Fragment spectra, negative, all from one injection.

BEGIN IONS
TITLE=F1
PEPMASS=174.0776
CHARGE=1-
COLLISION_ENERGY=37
102.0563 999 C4H8NO2- loss of C3H4O2
75.0089 56 C2H3O3- loss of C5H9NO
END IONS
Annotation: Likely formula C7H13NO4 ([M-H]-, ion C7H12NO4-). Eluted at 19.2 min.

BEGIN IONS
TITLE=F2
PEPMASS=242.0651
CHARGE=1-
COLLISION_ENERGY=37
102.0563 999 C4H8NO2-
174.0778 493 C7H12NO4- loss of CHNaO2
170.0443 296 C5H9NNaO4- loss of C3H4O2
116.0728 68 C5H10NO2-
144.1494 57
202.1227 48
81.1161 48
END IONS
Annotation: Likely formula C7H13NO4 ([M-H+HCOONa]-, ion C8H13NNaO6-). Another ion of the same compound would help confirm this. Eluted at 19.3 min.

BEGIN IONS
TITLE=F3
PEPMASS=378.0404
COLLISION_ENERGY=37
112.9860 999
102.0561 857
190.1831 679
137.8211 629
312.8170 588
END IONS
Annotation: Unknown. Eluted at 19.2 min.

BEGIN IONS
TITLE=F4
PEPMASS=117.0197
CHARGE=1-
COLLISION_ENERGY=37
73.0296 999 C3H5O2- loss of CO2
117.0211 281
57.9400 205
81.8918 183
78.0402 179
59.0693 178
END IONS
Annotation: Likely formula C4H6O4 ([M-H]-, ion C4H5O4-). Eluted at 19.3 min.
Structure candidates for C4H6O4 [M-H]-, most likely first: 0.37 Succinic acid, O=C(O)CCC(=O)O | 0.63 other

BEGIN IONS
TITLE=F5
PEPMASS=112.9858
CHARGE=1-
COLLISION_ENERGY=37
68.9959 999 CF3- loss of CO2
71.0526 265
84.9911 70 CF3O- loss of CO
62.0284 40
91.0110 38
END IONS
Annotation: Likely formula C2HF3O2 ([M-H]-, ion C2F3O2-). Eluted at 19.8 min.
Structure candidates for C2HF3O2 [M-H]-, most likely first: 0.48 Trifluoroacetic acid, O=C(O)C(F)(F)F | 0.16 2,2-difluoro-2-hydroxyacetyl fluoride, O=C(F)C(O)(F)F | 0.36 other

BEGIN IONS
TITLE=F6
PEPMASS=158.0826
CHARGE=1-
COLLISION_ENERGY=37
72.0458 999 C3H6NO- loss of C4H6O2
116.0716 328 C5H10NO2- loss of C2H2O
93.9017 269
92.8880 226
END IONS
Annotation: Likely formula C7H13NO3 ([M-H]-, ion C7H12NO3-). Eluted at 18.8 min.

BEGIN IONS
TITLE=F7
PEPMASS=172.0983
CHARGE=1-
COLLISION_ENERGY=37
172.0984 999 C8H14NO3- precursor
85.0297 882 C4H5O2- loss of C4H9NO
84.0820 342 C5H10N- loss of C3H4O3
86.0614 206 C4H8NO- loss of C4H6O2
57.0344 73 C3H5O-
73.9986 35
141.9156 32
60.0745 29
END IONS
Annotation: Ion formula C8H14NO3-; adduct and structure open. Eluted at 19.5 min.

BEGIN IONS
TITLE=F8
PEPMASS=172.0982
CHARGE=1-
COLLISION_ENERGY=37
85.0297 999 C4H5O2- loss of C4H9NO
172.0982 979 C8H14NO3- precursor
84.0821 372 C5H10N- loss of C3H4O3
79.9575 350
86.0614 105 C4H8NO- loss of C4H6O2
57.0345 87 C3H5O-
END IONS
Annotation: Likely formula C8H15NO3 ([M-H]-, ion C8H14NO3-). Eluted at 20.3 min.
Structure candidates for C8H15NO3 [M-H]-, most likely first: 0.32 CC(C)(C(=O)O)N1CCOCC1 | 0.68 other

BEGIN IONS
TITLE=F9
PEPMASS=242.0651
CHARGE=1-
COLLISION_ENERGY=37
102.0561 999 C4H8NO2-
174.0773 420 C7H12NO4- loss of CHNaO2
170.0439 356 C5H9NNaO4- loss of C3H4O2
130.0874 85 C6H12NO2-
113.8942 60
75.0087 56 C2H3O3-
196.1796 55
75.8849 51
END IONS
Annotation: Likely formula C7H13NO4 ([M-H+HCOONa]-, ion C8H13NNaO6-). Likely class: Carboxylic acids and derivatives. Another ion of the same compound would help confirm this. Eluted at 19.7 min.

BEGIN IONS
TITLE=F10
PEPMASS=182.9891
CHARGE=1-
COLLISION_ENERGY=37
112.9858 999 C2F3O2- loss of CHF3
68.9959 575 CF3-
END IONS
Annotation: Ion formula C3HF6O2-; adduct and structure open. Eluted at 19.3 min.

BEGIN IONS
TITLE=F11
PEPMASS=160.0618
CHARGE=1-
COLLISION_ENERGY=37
59.0138 999 C2H3O2-
74.0249 285 C2H4NO2- loss of C4H6O2
85.0299 80 C4H5O2- loss of C2H5NO2
131.9167 67
END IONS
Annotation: Ion formula C6H10NO4-; adduct and structure open. Eluted at 19.6 min.

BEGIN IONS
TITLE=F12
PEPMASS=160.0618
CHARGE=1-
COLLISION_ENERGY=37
59.0138 999 C2H3O2-
74.0248 413 C2H4NO2- loss of C4H6O2
57.9934 66 CNO2-
85.0298 61 C4H5O2- loss of C2H5NO2
141.8124 61
93.0984 53
64.0499 52
END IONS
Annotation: Ion formula C6H10NO4-; adduct and structure open. Eluted at 20.4 min.

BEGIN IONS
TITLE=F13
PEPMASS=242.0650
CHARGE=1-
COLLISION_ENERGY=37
102.0563 999 C4H8NO2-
174.0773 370 C7H12NO4- loss of CHNaO2
170.0440 310 C5H9NNaO4- loss of C3H4O2
130.0878 96 C6H12NO2-
END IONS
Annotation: Likely formula C7H13NO4 ([M-H+HCOONa]-, ion C8H13NNaO6-). Another ion of the same compound would help confirm this. Eluted at 18.9 min.

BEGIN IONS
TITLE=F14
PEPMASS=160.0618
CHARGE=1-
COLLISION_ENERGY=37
59.0139 999 C2H3O2-
74.0250 380 C2H4NO2- loss of C4H6O2
160.0621 330 C6H10NO4- precursor
116.0719 136 C5H10NO2- loss of CO2
142.0510 105 C6H8NO3- loss of H2O
62.0737 52
END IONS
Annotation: Ion formula C6H10NO4-; adduct and structure open. Eluted at 20.0 min.

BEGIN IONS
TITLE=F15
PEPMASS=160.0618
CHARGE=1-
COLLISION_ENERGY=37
59.0138 999 C2H3O2-
74.0248 229 C2H4NO2- loss of C4H6O2
85.0299 57 C4H5O2- loss of C2H5NO2
110.1067 57
142.0016 52
END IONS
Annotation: Ion formula C6H10NO4-; adduct and structure open. Eluted at 19.2 min.

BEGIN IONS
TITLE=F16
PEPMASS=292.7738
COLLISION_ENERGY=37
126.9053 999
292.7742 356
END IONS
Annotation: Not annotated. Eluted at 19.9 min.

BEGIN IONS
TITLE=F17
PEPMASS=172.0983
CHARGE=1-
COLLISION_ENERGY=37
85.0297 999 C4H5O2- loss of C4H9NO
172.0986 823 C8H14NO3- precursor
84.0821 386 C5H10N- loss of C3H4O3
86.0615 183 C4H8NO- loss of C4H6O2
57.0345 73 C3H5O-
130.0878 56 C6H12NO2- loss of C2H2O
END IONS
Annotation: Likely formula C8H15NO3 ([M-H]-, ion C8H14NO3-). Eluted at 19.9 min.
Structure candidates for C8H15NO3 [M-H]-, most likely first: 0.33 CC(C)(C(=O)O)N1CCOCC1 | 0.67 other

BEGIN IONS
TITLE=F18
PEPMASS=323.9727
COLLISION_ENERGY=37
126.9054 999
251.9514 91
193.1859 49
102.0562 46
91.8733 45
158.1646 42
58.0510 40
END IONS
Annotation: Unknown. Eluted at 19.4 min.

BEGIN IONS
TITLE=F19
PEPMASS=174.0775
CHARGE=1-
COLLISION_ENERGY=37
102.0562 999 C4H8NO2- loss of C3H4O2
75.0089 52 C2H3O3- loss of C5H9NO
116.0720 32
END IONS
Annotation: Likely formula C7H13NO4 ([M-H]-, ion C7H12NO4-). Eluted at 18.8 min.

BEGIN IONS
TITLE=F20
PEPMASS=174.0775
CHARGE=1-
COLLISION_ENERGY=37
102.0562 999 C4H8NO2- loss of C3H4O2
75.0088 49 C2H3O3- loss of C5H9NO
END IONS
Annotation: Likely formula C7H13NO4 ([M-H]-, ion C7H12NO4-). Eluted at 20.1 min.

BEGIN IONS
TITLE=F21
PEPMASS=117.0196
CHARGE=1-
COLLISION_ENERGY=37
73.0298 999 C3H5O2- loss of CO2
71.0988 569
117.0201 147 C4H5O4- precursor
72.8763 89
END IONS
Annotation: Likely formula C4H6O4 ([M-H]-, ion C4H5O4-). Eluted at 19.7 min.
Structure candidates for C4H6O4 [M-H]-, most likely first: 0.37 Succinic acid, O=C(O)CCC(=O)O | 0.07 2-(2-hydroxyoxiran-2-yl)acetic acid, O=C(O)CC1(O)CO1 | 0.05 Methylmalonic acid, CC(C(=O)O)C(=O)O | 0.51 other

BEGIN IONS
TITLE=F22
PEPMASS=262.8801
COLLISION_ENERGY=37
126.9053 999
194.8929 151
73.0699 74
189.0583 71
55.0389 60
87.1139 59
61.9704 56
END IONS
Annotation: No annotation. Eluted at 20.0 min.

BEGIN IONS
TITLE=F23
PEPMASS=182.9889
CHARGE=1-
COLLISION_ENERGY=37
112.9859 999 C2F3O2- loss of CHF3
68.9959 672 CF3-
END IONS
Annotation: Ion formula C3HF6O2-; adduct and structure open. Eluted at 18.9 min.

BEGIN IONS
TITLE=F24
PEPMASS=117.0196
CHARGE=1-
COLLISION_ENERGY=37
73.0296 999 C3H5O2- loss of CO2
117.0198 69 C4H5O4- precursor
99.0089 60 C4H3O3- loss of H2O
END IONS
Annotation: Likely formula C4H6O4 ([M-H]-, ion C4H5O4-). Eluted at 20.1 min.
Structure candidates for C4H6O4 [M-H]-, most likely first: 0.36 Succinic acid, O=C(O)CCC(=O)O | 0.64 other

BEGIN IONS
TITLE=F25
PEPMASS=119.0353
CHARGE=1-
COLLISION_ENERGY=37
72.9933 999 C2HO3- loss of C2H6O
75.0088 956 C2H3O3- loss of C2H4O
71.8883 824
93.0796 701
END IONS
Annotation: Ion formula C4H7O4-; adduct and structure open. Eluted at 18.8 min.

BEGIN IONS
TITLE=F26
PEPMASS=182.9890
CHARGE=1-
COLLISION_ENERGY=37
112.9859 999 C2F3O2- loss of CHF3
68.9959 531 CF3-
END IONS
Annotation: Ion formula C3HF6O2-; adduct and structure open. Eluted at 19.7 min.

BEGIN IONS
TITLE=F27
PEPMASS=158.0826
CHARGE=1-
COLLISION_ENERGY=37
72.0457 999 C3H6NO- loss of C4H6O2
86.0610 244 C4H8NO- loss of C3H4O2
95.0127 216
158.0833 212 C7H12NO3- precursor
END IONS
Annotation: Likely formula C7H13NO3 ([M-H]-, ion C7H12NO3-). Eluted at 20.1 min.

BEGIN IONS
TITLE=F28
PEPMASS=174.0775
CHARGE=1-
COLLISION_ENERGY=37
102.0563 999 C4H8NO2- loss of C3H4O2
75.0088 43 C2H3O3- loss of C5H9NO
174.0773 34 C7H12NO4- precursor
END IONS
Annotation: Likely formula C7H13NO4 ([M-H]-, ion C7H12NO4-). Eluted at 19.6 min.

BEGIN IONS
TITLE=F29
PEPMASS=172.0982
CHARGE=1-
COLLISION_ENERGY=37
85.0297 999 C4H5O2- loss of C4H9NO
172.0986 954 C8H14NO3- precursor
84.0823 351 C5H10N- loss of C3H4O3
86.0613 165 C4H8NO- loss of C4H6O2
57.0346 75 C3H5O-
58.9342 41
END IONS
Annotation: Likely formula C8H15NO3 ([M-H]-, ion C8H14NO3-). Eluted at 19.1 min.
Structure candidates for C8H15NO3 [M-H]-, most likely first: 0.33 CC(C)(C(=O)O)N1CCOCC1 | 0.67 other

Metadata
Species: Mus musculus
Mass spectrometer: Thermo Q Exactive Plus Orbitrap
Time: 60 min after glutamine
Genotype: GLS2 knockout
Material: primary hepatocytes
Treatment: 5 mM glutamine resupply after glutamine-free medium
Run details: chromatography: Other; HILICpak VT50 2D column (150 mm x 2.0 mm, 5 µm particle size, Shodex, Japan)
Study: GLS2KO vs WT mouse hepatocytes
